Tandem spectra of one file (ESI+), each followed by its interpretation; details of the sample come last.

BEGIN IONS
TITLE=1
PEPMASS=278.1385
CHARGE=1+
83.0490 1 C5H7O+ (loss of C10H13NO3)
109.0650 1 C7H9O+ (loss of C8H11NO3)
111.0447 1 C6H7O2+ (loss of C9H13NO2)
162.0916 1 C10H12NO+ (loss of C5H8O3)
176.1057 1
190.0867 1 C11H12NO2+ (loss of C4H8O2)
216.1386 2 C14H18NO+ (loss of CH2O3)
218.1180 1 C13H16NO2+ (loss of C2H4O2)
228.1241 1 C11H18NO4+ (loss of C4H2)
232.0968 2 C13H14NO3+ (loss of C2H6O)
232.1335 2 C14H18NO2+ (loss of CH2O2)
233.0560 1
233.0922 1
250.1070 1 C13H16NO4+ (loss of C2H4)
260.0906 2
260.1284 4 C15H18NO3+ (loss of H2O)
260.1660 1
261.1234 1
278.1392 100 C15H20NO4+ (precursor)
END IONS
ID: Composition C15H20NO4+; not identified further. Elutes at 1.3 min.

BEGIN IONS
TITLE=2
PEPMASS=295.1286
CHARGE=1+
81.0452 1 C4H5N2+
97.0282 1 C5H5O2+ (loss of C9H14N2O3)
110.0604 1 C6H8NO+ (loss of C8H11NO4)
111.0442 1 C6H7O2+ (loss of C8H12N2O3)
149.0604 1 C9H9O2+ (loss of C5H10N2O3)
166.0493 1 C8H8NO3+ (loss of C6H11NO2)
166.0977 1
168.0649 1 C8H10NO3+ (loss of C6H9NO2)
188.0932 1
188.1080 1 C12H14NO+ (loss of C2H5NO4)
190.0866 1 C11H12NO2+ (loss of C3H7NO3)
205.0974 1 C11H13N2O2+ (loss of C3H6O3)
206.1187 1
217.0619 1
231.1136 3 C13H15N2O2+ (loss of CH2O2 + H2O)
232.0976 2 C13H14NO3+ (loss of CH5NO2)
233.0922 2 C12H13N2O3+ (loss of C2H6O2)
233.1281 3 C13H17N2O2+ (loss of CH2O3)
235.1094 1
236.9630 1
249.0871 2 C12H13N2O4+ (loss of C2H6O)
249.1238 6 C13H17N2O3+ (loss of CH2O2)
250.1071 1 C13H16NO4+ (loss of CH3NO)
251.1027 2 C12H15N2O4+ (loss of C2H4O)
251.1398 3 C13H19N2O3+ (loss of CO2)
259.0728 1
259.1073 4 C14H15N2O3+ (loss of 2 H2O)
263.1321 1
277.0821 9
277.1186 15 C14H17N2O4+ (loss of H2O)
277.1494 2
278.0657 2
278.1068 1
295.1300 100 C14H19N2O5+ (precursor)
END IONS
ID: Composition C14H19N2O5+; not identified further. Elutes at 1.1 min.

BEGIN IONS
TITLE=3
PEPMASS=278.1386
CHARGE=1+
93.0699 1 C7H9+ (loss of C8H11NO4)
111.0444 1 C6H7O2+ (loss of C9H13NO2)
124.0757 1 C7H10NO+ (loss of C8H10O3)
134.0971 1 C9H12N+ (loss of C6H8O4)
154.0866 1 C8H12NO2+ (loss of C7H8O2)
160.1122 1 C11H14N+ (loss of C4H6O4)
174.0919 1 C11H12NO+ (loss of C4H8O3)
186.0904 1 C12H12NO+ (loss of C3H8O3)
188.1063 1 C12H14NO+ (loss of C3H6O3)
192.0655 1 C10H10NO3+ (loss of C5H10O)
210.1109 1
216.1389 1 C14H18NO+ (loss of CH2O3)
218.1187 1
232.0970 2 C13H14NO3+ (loss of C2H6O)
232.1343 2 C14H18NO2+ (loss of CH2O2)
233.0925 1
234.1129 1 C13H16NO3+ (loss of C2H4O)
250.1081 1 C13H16NO4+ (loss of C2H4)
260.0912 2
260.1289 3 C15H18NO3+ (loss of H2O)
261.0892 1
261.1243 1
278.1394 100 C15H20NO4+ (precursor)
END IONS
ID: Composition C15H20NO4+; not identified further. Elutes at 1.2 min.

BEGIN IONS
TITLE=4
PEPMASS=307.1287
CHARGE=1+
85.0284 2 C4H5O2+
86.0604 1 C4H8NO+
87.0442 3 C4H7O2+
95.0494 1 C6H7O+
96.0442 1 C5H6NO+
99.0441 1 C5H7O2+
108.0812 1 C7H10N+ (loss of C8H9NO5)
110.0603 1 C6H8NO+ (loss of C9H11NO4)
111.0440 2 C6H7O2+ (loss of C9H12N2O3)
113.0599 1 C6H9O2+ (loss of C9H10N2O3)
125.0595 1 C7H9O2+ (loss of C8H10N2O3)
126.0554 1 C6H8NO2+ (loss of C9H11NO3)
127.0392 1 C6H7O3+ (loss of C9H12N2O2)
137.0602 1 C8H9O2+ (loss of C7H10N2O3)
141.0547 1 C7H9O3+ (loss of C8H10N2O2)
152.0705 1 C8H10NO2+ (loss of C7H9NO3)
153.0546 1 C8H9O3+ (loss of C7H10N2O2)
160.0754 1 C10H10NO+ (loss of C5H9NO4)
176.1066 2 C11H14NO+ (loss of C4H5NO4)
179.0693 1
217.0984 1
245.1288 2 C14H17N2O2+ (loss of CH2O3)
246.1120 1 C14H16NO3+ (loss of CH3NO2)
261.0896 1
261.1239 3 C14H17N2O3+ (loss of CH2O2)
262.1074 1 C14H16NO4+ (loss of CH3NO)
263.1044 2
263.1391 3 C14H19N2O3+ (loss of CO2)
271.1081 1 C15H15N2O3+ (loss of 2 H2O)
278.1496 4
279.1351 1 C14H19N2O4+ (loss of CO)
289.0814 2
289.1176 10 C15H17N2O4+ (loss of H2O)
290.1027 1 C15H16NO5+ (loss of NH3)
296.1083 1
307.1297 100 C15H19N2O5+ (precursor)
END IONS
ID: Composition C15H19N2O5+; not identified further. Elutes at 1.0 min.

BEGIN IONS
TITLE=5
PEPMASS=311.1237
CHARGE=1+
80.0490 1
87.0443 1 C4H7O2+
96.0450 1
97.0285 1 C5H5O2+
99.0440 1 C5H7O2+
110.0602 2 C6H8NO+
111.0441 2 C6H7O2+
124.0758 1 C7H10NO+ (loss of C7H9NO5)
136.0758 1 C8H10NO+ (loss of C6H9NO5)
159.0809 2 C11H11O+ (loss of C3H8N2O5)
162.0914 2 C10H12NO+ (loss of C4H7NO5)
176.0712 1 C10H10NO2+ (loss of C4H9NO4)
178.0514 1
204.1023 2 C12H14NO2+ (loss of C2H5NO4)
206.1174 1 C12H16NO2+ (loss of C2H3NO4)
226.0728 1
231.1123 1 C13H15N2O2+ (loss of CH4O4)
238.1303 1
247.1101 4
249.1235 5 C13H17N2O3+ (loss of CH2O3)
250.1069 2 C13H16NO4+ (loss of CH3NO2)
265.1183 8 C13H17N2O4+ (loss of CH2O2)
265.1542 2
267.1360 5
275.0637 1
275.1036 6 C14H15N2O4+ (loss of 2 H2O)
276.0864 1 C14H14NO5+ (loss of H2O + NH3)
293.0771 4
293.1133 25 C14H17N2O5+ (loss of H2O)
293.1491 7
294.0979 6 C14H16NO6+ (loss of NH3)
311.1247 100 C14H19N2O6+ (precursor)
END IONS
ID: C14H19N2O6+; most likely C14H18N2O6 as [M+H]+. No structure assigned. Elutes at 1.0 min.

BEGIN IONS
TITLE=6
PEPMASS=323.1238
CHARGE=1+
85.0285 1 C4H5O2+
87.0441 1 C4H7O2+
99.0444 1 C5H7O2+
111.0440 2 C6H7O2+
124.0754 1 C7H10NO+ (loss of C8H9NO5)
127.0391 4 C6H7O3+ (loss of C9H12N2O3)
135.0449 1 C8H7O2+ (loss of C7H12N2O4)
141.0656 1 C6H9N2O2+ (loss of C9H10O4)
145.1002 1
157.1033 1
168.0645 1
176.9969 1
202.0877 1
204.1035 1
205.0983 1
206.0820 1 C11H12NO3+ (loss of C4H7NO3)
216.0671 1
231.1146 1
233.1294 2 C13H17N2O2+ (loss of C2H2O4)
234.1109 1
258.9266 1
259.1070 2 C14H15N2O3+ (loss of CH2O2 + H2O)
261.1240 4 C14H17N2O3+ (loss of CH2O3)
263.0663 1 C12H11N2O5+ (loss of C3H8O)
263.1031 2 C13H15N2O4+ (loss of C2H4O2)
277.1196 5 C14H17N2O4+ (loss of CH2O2)
278.1050 2
279.1350 4 C14H19N2O4+ (loss of CO2)
280.2359 1
287.1021 5 C15H15N2O4+ (loss of 2 H2O)
305.0781 2
305.1128 17 C15H17N2O5+ (loss of H2O)
305.1479 7
306.0999 5
306.1416 1
323.1242 100 C15H19N2O6+ (precursor)
END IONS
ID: Composition C15H19N2O6+; not identified further. Elutes at 1.3 min.

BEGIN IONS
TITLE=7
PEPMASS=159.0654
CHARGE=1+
75.0443 4
78.9973 4
81.0337 22 C5H5O+ (loss of C2H6O3)
83.0493 14 C5H7O+ (loss of C2H4O3)
85.0285 88 C4H5O2+ (loss of C3H6O2)
85.0647 15 C5H9O+ (loss of C2H2O3)
87.0441 5 C4H7O2+ (loss of C3H4O2)
88.9682 15
90.9476 17
95.0492 11 C6H7O+ (loss of CH2O2 + H2O)
97.0078 20
97.0284 100 C5H5O2+ (loss of C2H6O2)
97.0650 3
99.0441 68 C5H7O2+ (loss of C2H4O2)
101.0600 3
106.9918 16
107.9504 16
107.9953 8
109.0287 9 C6H5O2+ (loss of CH6O2)
111.0441 21 C6H7O2+ (loss of CH4O2)
112.9668 8
113.0598 27 C6H9O2+ (loss of CH2O2)
114.0549 10
115.0391 4
117.0546 8 C5H9O3+ (loss of C2H2O)
123.0439 4
125.0025 31
125.9609 17
126.0061 5
127.0389 17 C6H7O3+ (loss of CH4O)
128.9507 55
135.9455 34
141.0549 29 C7H9O3+ (loss of H2O)
146.9612 37
153.9557 22
159.0654 67 C7H11O4+ (precursor)
END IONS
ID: Composition C7H11O4+; not identified further. Elutes at 0.9 min.

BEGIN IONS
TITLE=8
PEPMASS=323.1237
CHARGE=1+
87.0442 3 C4H7O2+
97.0286 1 C5H5O2+
99.0436 1 C5H7O2+
101.0596 1 C5H9O2+
110.0603 1 C6H8NO+
111.0442 1 C6H7O2+
127.0390 3 C6H7O3+ (loss of C9H12N2O3)
129.0553 1 C6H9O3+ (loss of C9H10N2O3)
140.0699 1 C7H10NO2+ (loss of C8H9NO4)
150.0546 1 C8H8NO2+ (loss of C7H11NO4)
189.0902 1 C12H13O2+ (loss of C3H6N2O4)
191.0824 1 C10H11N2O2+ (loss of C5H8O4)
192.1027 1 C11H14NO2+ (loss of C4H5NO4)
205.0976 2 C11H13N2O2+ (loss of C4H6O4)
206.0828 1
219.1143 1
232.0970 1 C13H14NO3+ (loss of C2H5NO3)
233.1273 1
259.1073 2 C14H15N2O3+ (loss of CH2O2 + H2O)
260.0903 1
261.1237 4 C14H17N2O3+ (loss of CH2O3)
262.1076 1 C14H16NO4+ (loss of CH3NO2)
263.1009 1
263.1386 1
277.1179 4 C14H17N2O4+ (loss of CH2O2)
279.1021 1
279.1343 5 C14H19N2O4+ (loss of CO2)
287.1019 5 C15H15N2O4+ (loss of 2 H2O)
287.1309 1
295.1294 1 C14H19N2O5+ (loss of CO)
305.0775 1
305.1127 18 C15H17N2O5+ (loss of H2O)
305.1501 7
306.0977 5 C15H16NO6+ (loss of NH3)
306.1372 1
323.1243 100 C15H19N2O6+ (precursor)
END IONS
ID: Composition C15H19N2O6+; not identified further. Elutes at 1.2 min.

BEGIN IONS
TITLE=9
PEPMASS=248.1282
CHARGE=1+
144.0807 1 C10H10N+ (loss of C4H8O3)
156.0806 1 C11H10N+ (loss of C3H8O3)
158.0955 1 C11H12N+ (loss of C3H6O3)
170.0798 1
198.0762 1
202.0859 1 C12H12NO2+ (loss of C2H6O)
202.1219 1 C13H16NO+ (loss of CH2O2)
204.1139 1 C13H16O2+•
220.0963 1 C12H14NO3+ (loss of C2H4)
224.9268 1
230.1177 3 C14H16NO2+ (loss of H2O)
248.1277 100 C14H18NO3+ (precursor)
END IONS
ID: Composition C14H18NO3+; not identified further. Elutes at 1.2 min.

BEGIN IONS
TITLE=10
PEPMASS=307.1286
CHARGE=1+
85.0283 1 C4H5O2+
87.0440 2 C4H7O2+
97.0000 1
99.0441 1 C5H7O2+
118.0532 1
125.0598 1 C7H9O2+ (loss of C8H10N2O3)
127.0392 1 C6H7O3+ (loss of C9H12N2O2)
151.0392 1 C8H7O3+ (loss of C7H12N2O2)
152.0714 1 C8H10NO2+ (loss of C7H9NO3)
163.0744 1 C10H11O2+ (loss of C5H8N2O3)
169.0490 1 C8H9O4+ (loss of C7H10N2O)
177.1154 1
217.0980 1 C12H13N2O2+ (loss of C3H6O3)
218.1180 1 C13H16NO2+ (loss of C2H3NO3)
219.1139 1
245.0930 1 C13H13N2O3+ (loss of C2H6O2)
245.1283 4 C14H17N2O2+ (loss of CH2O3)
246.0735 1
261.0870 1 C13H13N2O4+ (loss of C2H6O)
261.1225 2 C14H17N2O3+ (loss of CH2O2)
263.1390 3 C14H19N2O3+ (loss of CO2)
271.1071 3 C15H15N2O3+ (loss of 2 H2O)
289.0811 3
289.1182 16 C15H17N2O4+ (loss of H2O)
289.1512 2
290.1045 1
290.1422 1
307.1295 100 C15H19N2O5+ (precursor)
END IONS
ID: Composition C15H19N2O5+; not identified further. Elutes at 1.3 min.

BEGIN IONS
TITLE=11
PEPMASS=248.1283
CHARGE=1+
95.0491 1 C6H7O+ (loss of C8H11NO2)
110.0604 1 C6H8NO+ (loss of C8H10O2)
141.0534 1
156.0806 2 C11H10N+ (loss of C3H8O3)
188.0706 1 C11H10NO2+ (loss of C3H8O)
198.0764 1
202.0861 1 C12H12NO2+ (loss of C2H6O)
202.1236 1 C13H16NO+ (loss of CH2O2)
204.1017 1 C12H14NO2+ (loss of C2H4O)
230.0808 1
230.1179 2 C14H16NO2+ (loss of H2O)
248.1283 100 C14H18NO3+ (precursor)
END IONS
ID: Composition C14H18NO3+; not identified further. Elutes at 1.4 min.

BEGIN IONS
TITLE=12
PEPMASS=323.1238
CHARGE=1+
85.0289 1 C4H5O2+
87.0443 2 C4H7O2+
97.0283 3 C5H5O2+
99.0440 1 C5H7O2+
101.0598 3 C5H9O2+
105.0700 1
108.0812 1 C7H10N+
111.0441 1 C6H7O2+
125.0230 1 C6H5O3+ (loss of C9H14N2O3)
127.0391 4 C6H7O3+ (loss of C9H12N2O3)
139.0390 1 C7H7O3+ (loss of C8H12N2O3)
155.0340 3 C7H7O4+ (loss of C8H12N2O2)
165.0548 1 C9H9O3+ (loss of C6H10N2O3)
174.0909 1 C11H12NO+ (loss of C4H7NO5)
187.0773 1
205.0977 2 C11H13N2O2+ (loss of C4H6O4)
219.1136 1 C12H15N2O2+ (loss of C3H4O4)
231.1151 1
233.1288 1 C13H17N2O2+ (loss of C2H2O4)
234.1129 1 C13H16NO3+ (loss of C2H3NO3)
259.1073 1 C14H15N2O3+ (loss of CH2O2 + H2O)
261.1229 5 C14H17N2O3+ (loss of CH2O3)
262.1066 1 C14H16NO4+ (loss of CH3NO2)
263.1039 1 C13H15N2O4+ (loss of C2H4O2)
277.0840 1
277.1182 5 C14H17N2O4+ (loss of CH2O2)
278.1035 1 C14H16NO5+ (loss of CH3NO)
279.0992 1
279.1334 3 C14H19N2O4+ (loss of CO2)
287.1026 3 C15H15N2O4+ (loss of 2 H2O)
305.0773 1
305.1130 19 C15H17N2O5+ (loss of H2O)
305.1503 5
306.0970 3 C15H16NO6+ (loss of NH3)
309.1971 1
323.1245 100 C15H19N2O6+ (precursor)
END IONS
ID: Composition C15H19N2O6+; not identified further. Elutes at 1.1 min.

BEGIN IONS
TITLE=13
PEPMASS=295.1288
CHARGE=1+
107.0853 1 C8H11+ (loss of C6H8N2O5)
110.0603 1 C6H8NO+ (loss of C8H11NO4)
111.0439 1 C6H7O2+ (loss of C8H12N2O3)
112.0762 1 C6H10NO+ (loss of C8H9NO4)
123.0793 1
125.0599 1 C7H9O2+ (loss of C7H10N2O3)
126.0917 1 C7H12NO+ (loss of C7H7NO4)
133.0645 1 C9H9O+ (loss of C5H10N2O4)
143.0857 1 C11H11+ (loss of C3H8N2O5)
152.0709 1 C8H10NO2+ (loss of C6H9NO3)
159.1167 1 C12H15+ (loss of C2H4N2O5)
161.0963 2 C11H13O+ (loss of C3H6N2O4)
175.0755 1 C11H11O2+ (loss of C3H8N2O3)
189.1044 1
192.0656 1 C10H10NO3+ (loss of C4H9NO2)
205.0974 2 C11H13N2O2+ (loss of C3H6O3)
216.1023 1 C13H14NO2+ (loss of CH5NO3)
231.1136 2 C13H15N2O2+ (loss of CH2O2 + H2O)
232.0968 1 C13H14NO3+ (loss of CH5NO2)
233.1293 4 C13H17N2O2+ (loss of CH2O3)
234.0759 1 C12H12NO4+ (loss of C2H7NO)
234.1132 1 C13H16NO3+ (loss of CH3NO2)
235.0710 1 C11H11N2O4+ (loss of C3H8O)
235.1092 1
246.7616 1
249.0869 3 C12H13N2O4+ (loss of C2H6O)
249.1234 6 C13H17N2O3+ (loss of CH2O2)
251.1039 1
251.1396 2 C13H19N2O3+ (loss of CO2)
259.1083 5 C14H15N2O3+ (loss of 2 H2O)
277.0817 8
277.1183 22 C14H17N2O4+ (loss of H2O)
277.1538 2
278.0685 1
278.1017 2 C14H16NO5+ (loss of NH3)
295.1298 100 C14H19N2O5+ (precursor)
END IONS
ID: Composition C14H19N2O5+; not identified further. Elutes at 1.4 min.

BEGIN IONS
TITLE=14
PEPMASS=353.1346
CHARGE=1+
82.0653 1 C5H8N+
97.0650 2 C6H9O+
110.0601 2 C6H8NO+
111.0442 2 C6H7O2+
112.0750 2 C6H10NO+
121.0645 2 C8H9O+
122.0604 2 C7H8NO+
126.0546 2 C6H8NO2+
150.0550 2 C8H8NO2+
152.0705 2 C8H10NO2+
174.0919 2 C11H12NO+ (loss of C5H9NO6)
202.0870 2 C12H12NO2+ (loss of C4H9NO5)
243.0789 2
249.0829 1
289.0793 3
289.1165 3 C12H19NO7+•
291.0972 2 C14H15N2O5+ (loss of C2H6O2)
291.1344 3 C15H19N2O4+ (loss of CH2O3)
293.1127 3 C14H17N2O5+ (loss of C2H4O2)
307.0914 7 C14H15N2O6+ (loss of C2H6O)
307.1288 7 C15H19N2O5+ (loss of CH2O2)
309.1896 2
317.0775 6
317.1120 3 C16H17N2O5+ (loss of 2 H2O)
335.0870 12
335.1239 23 C16H19N2O6+ (loss of H2O)
335.1580 3
336.1136 7
353.1354 100 C16H21N2O7+ (precursor)
END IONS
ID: Composition C16H21N2O7+; not identified further. Elutes at 1.1 min.

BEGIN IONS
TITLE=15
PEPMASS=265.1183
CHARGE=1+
107.0857 1
110.0601 1
115.1065 1
117.0701 1
120.0800 1
122.0710 1
123.0442 1
145.0636 1
149.0602 1
150.0541 1
170.0812 1 C8H12NO3+ (loss of C5H5NO)
188.0914 1 C8H14NO4+ (loss of C5H3N)
191.0821 1
202.0866 1
203.1180 3 C12H15N2O+ (loss of CH2O3)
204.1022 3 C12H14NO2+ (loss of CH3NO2)
205.0986 1
219.0792 1
219.1127 5 C12H15N2O2+ (loss of CH2O2)
220.0972 1
221.1290 1 C12H17N2O2+ (loss of CO2)
229.0982 1
230.0817 1
237.1230 1 C12H17N2O3+ (loss of CO)
247.0710 1
247.1077 26 C13H15N2O3+ (loss of H2O)
247.1471 1
248.0549 1
248.0923 1 C13H14NO4+ (loss of NH3)
265.1198 100 C13H17N2O4+ (precursor)
END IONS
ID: Composition C13H17N2O4+; not identified further. Elutes at 1.3 min.

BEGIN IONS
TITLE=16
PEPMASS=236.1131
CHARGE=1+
83.0493 3
84.0447 11 C4H6NO+ (loss of C5H12O5)
88.0393 8 C3H6NO2+ (loss of C6H12O4)
90.0554 2
97.0286 3
98.0601 25 C5H8NO+ (loss of C4H10O5)
99.0440 23 C5H7O2+ (loss of C4H11NO4)
102.0549 2
108.0443 3
109.0285 3
109.0644 2
111.0442 10 C6H7O2+ (loss of C3H11NO4)
113.0601 3
116.0708 13 C5H10NO2+ (loss of C4H8O4)
118.0500 11 C4H8NO3+ (loss of C5H10O3)
126.0549 52 C6H8NO2+ (loss of C3H10O4)
127.0388 8 C6H7O3+ (loss of C3H11NO3)
138.0549 9 C7H8NO2+ (loss of C2H10O4)
140.0707 14 C7H10NO2+ (loss of C2H8O4)
141.0544 21 C7H9O3+ (loss of C2H9NO3)
144.0653 11 C6H10NO3+ (loss of C3H8O3)
158.0815 29 C7H12NO3+ (loss of C2H6O3)
159.0653 100 C7H11O4+ (loss of C2H7NO2)
162.0760 7 C6H12NO4+ (loss of C3H6O2)
168.0655 8 C8H10NO3+ (loss of CH8O3)
176.0920 17 C7H14NO4+ (loss of C2H4O2)
182.0808 3
186.0762 10 C8H12NO4+ (loss of CH6O2)
190.0860 12
192.1019 3
194.1021 7 C7H16NO5+ (loss of C2H2O)
200.0911 14 C9H14NO4+ (loss of 2 H2O)
204.0867 21 C8H14NO5+ (loss of CH4O)
204.1238 2
218.0818 8
218.1023 36 C9H16NO5+ (loss of H2O)
END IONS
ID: C9H18NO6+; most likely C9H17NO6 as [M+H]+. No structure assigned. Elutes at 0.9 min.

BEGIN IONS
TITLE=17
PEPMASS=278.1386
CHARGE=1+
82.0653 1 C5H8N+ (loss of C10H12O4)
110.0599 1 C6H8NO+ (loss of C9H12O3)
128.0707 1 C6H10NO2+ (loss of C9H10O2)
140.0712 1 C7H10NO2+ (loss of C8H10O2)
146.0963 1 C10H12N+ (loss of C5H8O4)
168.0660 1 C8H10NO3+ (loss of C7H10O)
204.1021 1 C12H14NO2+ (loss of C3H6O2)
206.1170 1 C12H16NO2+ (loss of C3H4O2)
216.1021 1 C13H14NO2+ (loss of C2H6O2)
216.1385 1 C14H18NO+ (loss of CH2O3)
218.0644 1
218.1176 1 C13H16NO2+ (loss of C2H4O2)
219.1125 1
232.0967 1 C13H14NO3+ (loss of C2H6O)
232.1347 2
234.1115 1 C13H16NO3+ (loss of C2H4O)
242.1185 1 C15H16NO2+ (loss of 2 H2O)
245.1282 1
260.0930 2
260.1287 3 C15H18NO3+ (loss of H2O)
261.1261 1
278.1397 100 C15H20NO4+ (precursor)
END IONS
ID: Composition C15H20NO4+; not identified further. Elutes at 1.1 min.

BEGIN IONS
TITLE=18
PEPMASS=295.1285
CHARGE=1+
110.0602 1 C6H8NO+ (loss of C8H11NO4)
112.0760 1 C6H10NO+ (loss of C8H9NO4)
119.0850 1 C9H11+ (loss of C5H8N2O5)
123.0794 1
137.0952 1 C9H13O+ (loss of C5H6N2O4)
159.0794 1
163.0756 1 C10H11O2+ (loss of C4H8N2O3)
171.1160 1 C13H15+ (loss of CH4N2O5)
179.0697 1 C10H11O3+ (loss of C4H8N2O2)
205.0971 1 C11H13N2O2+ (loss of C3H6O3)
206.1184 1 C12H16NO2+ (loss of C2H3NO3)
222.1122 1 C12H16NO3+ (loss of C2H3NO2)
231.1135 4 C13H15N2O2+ (loss of CH2O2 + H2O)
232.0983 2
233.0927 1 C12H13N2O3+ (loss of C2H6O2)
233.1277 1 C13H17N2O2+ (loss of CH2O3)
234.1135 1 C13H16NO3+ (loss of CH3NO2)
235.1086 1 C12H15N2O3+ (loss of C2H4O2)
236.7764 1
249.0874 3 C12H13N2O4+ (loss of C2H6O)
249.1237 7 C13H17N2O3+ (loss of CH2O2)
251.1028 2 C12H15N2O4+ (loss of C2H4O)
251.1399 4 C13H19N2O3+ (loss of CO2)
259.0707 1
259.1082 2 C14H15N2O3+ (loss of 2 H2O)
260.0929 1 C14H14NO4+ (loss of H2O + NH3)
267.0997 1
277.0815 8
277.1184 17 C14H17N2O4+ (loss of H2O)
277.1536 1
278.1046 4
295.1298 100 C14H19N2O5+ (precursor)
END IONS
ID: Composition C14H19N2O5+; not identified further. Elutes at 1.2 min.

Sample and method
Source given for the study: environmental samples
Acquired on: Q Exactive
Preparation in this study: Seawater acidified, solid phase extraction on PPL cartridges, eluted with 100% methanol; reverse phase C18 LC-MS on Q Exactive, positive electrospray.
Extract: solid phase extraction (PPL), methanol
Material: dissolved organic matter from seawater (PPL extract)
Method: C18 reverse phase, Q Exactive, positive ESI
Dataset: Lab ETNP 2017 and 2018
